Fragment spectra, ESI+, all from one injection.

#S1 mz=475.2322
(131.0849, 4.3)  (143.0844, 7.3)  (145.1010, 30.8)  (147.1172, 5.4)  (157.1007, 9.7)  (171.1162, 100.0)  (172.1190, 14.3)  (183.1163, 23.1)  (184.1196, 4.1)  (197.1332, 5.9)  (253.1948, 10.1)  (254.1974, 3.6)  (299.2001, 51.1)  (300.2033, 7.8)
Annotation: Likely formula C26H34O8 ([M+H]+, ion C26H35O8+). tR 4.9 min.
Assigned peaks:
299.2001: C20H27O2+
253.1948: C19H25+
183.1163: C14H15+
171.1162: C13H15+
157.1007: C12H13+
147.1172: C11H15+
145.1010: C11H13+
143.0844: C11H11+
131.0849: C10H11+

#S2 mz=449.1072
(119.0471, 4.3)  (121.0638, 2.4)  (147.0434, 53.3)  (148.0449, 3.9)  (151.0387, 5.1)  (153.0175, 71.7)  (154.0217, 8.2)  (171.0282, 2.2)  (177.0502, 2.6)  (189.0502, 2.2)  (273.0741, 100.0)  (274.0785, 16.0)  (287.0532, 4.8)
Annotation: The ion is C21H21O11+. Class: Flavonoids. tR 3.9 min.
Assigned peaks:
287.0532: C15H11O6+
273.0741: C15H13O5+
153.0175: C7H5O4+
151.0387: C8H7O3+
147.0434: C9H7O2+

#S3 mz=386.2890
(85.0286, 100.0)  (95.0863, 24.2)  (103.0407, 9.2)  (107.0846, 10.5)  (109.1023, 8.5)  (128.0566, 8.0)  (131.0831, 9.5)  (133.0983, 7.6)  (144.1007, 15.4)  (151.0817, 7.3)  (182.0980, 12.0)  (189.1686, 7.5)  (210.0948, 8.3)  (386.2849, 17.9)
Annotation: acylcarnitine; CAR 14:1;O; C21H39NO5; [M+H]+. tR 5.0 min.
Assigned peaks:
386.2849: C21H40NO5+ (precursor)
144.1007: C7H14NO2+
107.0846: C8H11+
85.0286: C4H5O2+

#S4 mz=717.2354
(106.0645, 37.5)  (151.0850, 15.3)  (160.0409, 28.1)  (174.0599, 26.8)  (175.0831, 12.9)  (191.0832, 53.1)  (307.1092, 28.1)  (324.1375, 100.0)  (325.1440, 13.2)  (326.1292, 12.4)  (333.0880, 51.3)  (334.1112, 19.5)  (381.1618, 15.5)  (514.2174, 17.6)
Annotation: Likely formula C32H40N6O9S2 ([M+H]+, ion C32H41N6O9S2+). Class: Carboxylic acids and derivatives. tR 4.0 min.
Assigned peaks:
191.0832: C7H15N2O2S+
151.0850: C6H9N5+•
106.0645: C7H8N+
Structure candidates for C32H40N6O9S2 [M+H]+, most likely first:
CC1(C)SC(CN(C(=O)O)C(=O)C(NC(=O)C(NC(=O)C(N)c2ccccc2)C2NC(C(=O)O)C(C)(C)S2)c2ccccc2)NC1C(=O)O: 0.45
CC1(C)SC(C(NC(=O)C(NC(=O)C(NC(=O)C(N)c2ccccc2)C2NC(C(=O)O)C(C)(C)S2)c2ccccc2)C(=O)O)NC1C(=O)O: 0.19
CC1(C)SC(CNC(=O)C(NC(=O)C(NC(=O)C(NC(=O)O)c2ccccc2)C2NC(C(=O)O)C(C)(C)S2)c2ccccc2)NC1C(=O)O (in silico): 0.04
none of these: 0.32

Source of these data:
Organism: Mus musculus
Instrument: maXis
Preparation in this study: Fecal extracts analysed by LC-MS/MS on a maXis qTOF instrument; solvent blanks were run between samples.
Treatment: antibiotics (ampicillin, vancomycin, neomycin, metronidazole) and bile acid gavage
Material: feces
Method: maXis qTOF, LC-MS/MS
Time: week 1
Project: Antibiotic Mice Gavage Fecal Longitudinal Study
